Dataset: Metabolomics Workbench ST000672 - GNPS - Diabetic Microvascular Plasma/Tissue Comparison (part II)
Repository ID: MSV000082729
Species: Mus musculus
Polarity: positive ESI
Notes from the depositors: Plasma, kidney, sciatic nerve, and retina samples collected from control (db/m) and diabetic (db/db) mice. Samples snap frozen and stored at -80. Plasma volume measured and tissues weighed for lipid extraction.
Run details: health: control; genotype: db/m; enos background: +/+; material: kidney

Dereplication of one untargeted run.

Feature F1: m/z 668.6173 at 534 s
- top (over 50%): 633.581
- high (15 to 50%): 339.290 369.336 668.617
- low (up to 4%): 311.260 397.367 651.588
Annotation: C41H82NO5+; most likely C41H78O5 as [M+NH4]+. No structure assigned. Confidence 1.00.
Peak assignments: 339.290: C21H39O3+ | 369.336: C23H45O3+ | 633.581: C41H77O4+ | 668.617: precursor

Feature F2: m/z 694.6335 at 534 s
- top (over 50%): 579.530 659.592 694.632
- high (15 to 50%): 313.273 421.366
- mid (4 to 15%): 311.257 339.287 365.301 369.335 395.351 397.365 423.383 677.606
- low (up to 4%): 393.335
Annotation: DG 40:2, C43H80O5, [M+NH4]+; diacylglycerol by its class-specific fragments.
Peak assignments: 311.257: C19H35O3+ | 313.273: C19H37O3+ | 369.335: C23H45O3+ | 395.351: C25H47O3+ | 421.366: C27H49O3+ | 423.383: C27H51O3+ | 677.606: C43H81O5+ | 694.632: precursor

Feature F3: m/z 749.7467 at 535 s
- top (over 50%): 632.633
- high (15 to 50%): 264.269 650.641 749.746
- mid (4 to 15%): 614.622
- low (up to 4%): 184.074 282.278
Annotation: Lipid Cer 48:2;O2 (C48H93NO3, [M+NH4]+); chains and positions are not fixed. Confidence 0.91.
Peak assignments: 264.269: C18H34N+ | 632.633: C42H82NO2+ | 749.746: precursor

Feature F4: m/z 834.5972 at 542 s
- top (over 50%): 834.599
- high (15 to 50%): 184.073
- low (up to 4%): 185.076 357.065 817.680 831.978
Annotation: PC 40:6, C48H84NO8P, [M+H]+; phosphatidylcholine by its class-specific fragments. Sum composition; the individual chains are not resolved.

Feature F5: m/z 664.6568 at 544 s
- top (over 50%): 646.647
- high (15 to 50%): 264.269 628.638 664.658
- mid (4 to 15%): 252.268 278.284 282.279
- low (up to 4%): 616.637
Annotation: Head-group and chain ions give ceramide: Cer 18:1;O2/25:0, C43H85NO3, [M+H]+.
Peak assignments: 252.268: C17H34N+ | 264.269: C18H34N+ | 278.284: C19H36N+ | 282.279: C18H36NO+ | 628.638: C43H82NO+ | 646.647: C43H84NO2+ | 664.658: precursor

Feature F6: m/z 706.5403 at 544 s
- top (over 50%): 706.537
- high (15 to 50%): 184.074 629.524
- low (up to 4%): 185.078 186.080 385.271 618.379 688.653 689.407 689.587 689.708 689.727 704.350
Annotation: Level 3: PC 30:0 | C38H76NO8P | [M+H]+.
Peak assignments: 385.271: C18H42O6P+ | 706.537: precursor

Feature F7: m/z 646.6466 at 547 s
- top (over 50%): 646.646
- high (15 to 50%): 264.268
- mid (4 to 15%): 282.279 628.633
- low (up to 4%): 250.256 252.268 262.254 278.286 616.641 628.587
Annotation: The ion is C43H84NO2+. Confidence 0.99.
Peak assignments: 252.268: C17H34N+ | 264.268: C18H34N+ | 282.279: C18H36NO+ | 616.641: C42H82NO+ | 646.646: precursor

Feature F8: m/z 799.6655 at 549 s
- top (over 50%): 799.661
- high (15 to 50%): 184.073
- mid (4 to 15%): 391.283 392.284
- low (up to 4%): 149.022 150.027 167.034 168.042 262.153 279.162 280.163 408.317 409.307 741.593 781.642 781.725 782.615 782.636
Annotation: Fragments are those of a sphingomyelin. Mass fits SM 41:2;O2, C46H91N2O6P, as [M+H]+.
Peak assignments: 741.593: C42H82N2O6P+ | 799.661: precursor

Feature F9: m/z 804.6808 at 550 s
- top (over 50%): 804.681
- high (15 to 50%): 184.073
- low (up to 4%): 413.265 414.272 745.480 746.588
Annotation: Lipid: PC O-38:0 (C46H94NO7P, [M+H]+). Sum composition; the individual chains are not resolved.
Peak assignments: 413.265: C19H42O7P+ | 804.681: precursor

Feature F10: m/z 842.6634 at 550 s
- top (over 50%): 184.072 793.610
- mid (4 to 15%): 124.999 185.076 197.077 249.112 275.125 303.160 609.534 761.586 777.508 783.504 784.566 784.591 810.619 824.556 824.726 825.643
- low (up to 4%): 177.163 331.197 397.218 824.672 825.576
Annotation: phosphatidylcholine; PC 40:2; C48H92NO8P; [M+H]+.
Peak assignments: 124.999: C2H6O4P+ | 249.112: C14H17O4+ | 275.125: C9H24O7P+ | 303.160: C18H23O4+ | 761.586: C46H82O6P+ | 793.610: C47H86O7P+ | 825.643: C48H90O8P+

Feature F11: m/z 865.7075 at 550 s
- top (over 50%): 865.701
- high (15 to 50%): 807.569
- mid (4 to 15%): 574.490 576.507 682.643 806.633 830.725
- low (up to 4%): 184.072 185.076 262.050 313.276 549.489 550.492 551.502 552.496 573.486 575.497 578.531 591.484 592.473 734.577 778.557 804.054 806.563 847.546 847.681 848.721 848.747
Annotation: Unassigned.

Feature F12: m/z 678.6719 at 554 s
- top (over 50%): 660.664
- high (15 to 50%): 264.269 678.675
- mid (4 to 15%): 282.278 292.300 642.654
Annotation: Fragments are those of a ceramide. Mass fits Cer 18:1;O2/26:0, C44H87NO3, as [M+H]+.
Peak assignments: 264.269: C18H34N+ | 282.278: C18H36NO+ | 292.300: C20H38N+ | 642.654: C44H84NO+ | 660.664: C44H86NO2+ | 678.675: precursor

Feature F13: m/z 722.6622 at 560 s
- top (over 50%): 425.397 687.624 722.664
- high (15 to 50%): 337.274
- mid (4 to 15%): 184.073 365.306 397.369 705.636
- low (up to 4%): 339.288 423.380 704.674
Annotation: Fragments are those of a diacylglycerol. Mass fits DG 18:2_24:0, C45H84O5, as [M+NH4]+.
Peak assignments: 337.274: C21H37O3+ | 365.306: C23H41O3+ | 397.369: C25H49O3+ | 425.397: C27H53O3+ | 705.636: C45H85O5+ | 722.664: precursor

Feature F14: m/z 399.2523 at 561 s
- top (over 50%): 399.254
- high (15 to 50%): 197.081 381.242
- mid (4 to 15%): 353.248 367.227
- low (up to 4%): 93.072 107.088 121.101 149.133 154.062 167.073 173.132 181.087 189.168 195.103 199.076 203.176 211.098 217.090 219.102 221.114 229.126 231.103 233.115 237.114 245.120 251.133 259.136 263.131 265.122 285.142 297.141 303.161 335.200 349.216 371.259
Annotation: The ion is C25H35O4+. Confidence 0.98.
Peak assignments: 121.101: C9H13+ | 149.133: C11H17+ | 173.132: C13H17+ | 181.087: C10H13O3+ | 197.081: C10H13O4+ | 199.076: C13H11O2+ | 211.098: C11H15O4+ | 219.102: C13H15O3+ | 231.103: C14H15O3+ | 303.161: C18H23O4+ | 335.200: C23H27O2+ | 349.216: C24H29O2+ | 353.248: C24H33O2+ | 367.227: C24H31O3+ | 371.259: C24H35O3+ | 381.242: C25H33O3+ | 399.254: precursor
Structure candidates for C25H34O4 [M+H]+, most likely first: COC1=C(OC)C(=O)C(CCCCCCCCCCc2ccccc2)=C(C)C1=O (0.34) | none of these (0.66)

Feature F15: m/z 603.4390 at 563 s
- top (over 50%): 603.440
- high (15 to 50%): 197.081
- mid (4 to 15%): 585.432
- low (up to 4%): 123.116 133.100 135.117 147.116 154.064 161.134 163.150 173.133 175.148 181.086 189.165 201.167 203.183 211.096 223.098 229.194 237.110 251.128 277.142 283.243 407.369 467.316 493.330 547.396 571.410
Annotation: Best formula C40H58O4 as [M+H]+; not identified further.
Peak assignments: 175.148: C13H19+ | 189.165: C14H21+ | 197.081: C10H13O4+ | 229.194: C17H25+ | 283.243: C21H31+ | 407.369: C30H47+ | 585.432: C40H57O3+ | 603.440: precursor

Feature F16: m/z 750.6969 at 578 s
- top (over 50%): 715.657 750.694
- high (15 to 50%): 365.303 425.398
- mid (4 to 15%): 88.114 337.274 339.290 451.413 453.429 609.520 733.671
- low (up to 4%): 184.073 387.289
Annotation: The ion is C47H92NO5+. Confidence 1.00.
Peak assignments: 337.274: C21H37O3+ | 339.290: C21H39O3+ | 425.398: C27H53O3+ | 451.413: C29H55O3+ | 453.429: C29H57O3+ | 715.657: C47H87O4+ | 733.671: C47H89O5+ | 750.694: precursor

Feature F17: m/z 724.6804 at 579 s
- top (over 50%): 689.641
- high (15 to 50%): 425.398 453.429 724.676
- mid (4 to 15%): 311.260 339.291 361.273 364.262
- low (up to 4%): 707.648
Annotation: C45H90NO5+; most likely C45H86O5 as [M+NH4]+. No structure assigned. Likely class: Glycerolipids. Confidence 0.96.
Peak assignments: 311.260: C19H35O3+ | 339.291: C21H39O3+ | 361.273: C23H37O3+ | 425.398: C27H53O3+ | 453.429: C29H57O3+ | 689.641: C45H85O4+ | 724.676: precursor

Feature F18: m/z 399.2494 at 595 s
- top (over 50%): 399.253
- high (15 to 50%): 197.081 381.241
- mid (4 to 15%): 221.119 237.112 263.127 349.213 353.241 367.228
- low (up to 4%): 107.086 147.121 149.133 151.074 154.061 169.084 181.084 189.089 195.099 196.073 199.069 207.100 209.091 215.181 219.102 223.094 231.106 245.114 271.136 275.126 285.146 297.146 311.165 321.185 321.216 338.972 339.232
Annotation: The ion is C25H35O4+. Confidence 0.98.
Peak assignments: 107.086: C8H11+ | 149.133: C11H17+ | 197.081: C10H13O4+ | 219.102: C13H15O3+ | 221.119: C13H17O3+ | 237.112: C13H17O4+ | 263.127: C15H19O4+ | 311.165: C20H23O3+ | 321.185: C22H25O2+ | 339.232: C23H31O2+ | 367.228: C24H31O3+ | 381.241: C25H33O3+ | 399.253: precursor
Structure candidates for C25H34O4 [M+H]+, most likely first: COC1=C(OC)C(=O)C(CCCCCCCCCCc2ccccc2)=C(C)C1=O (0.28) | none of these (0.72)
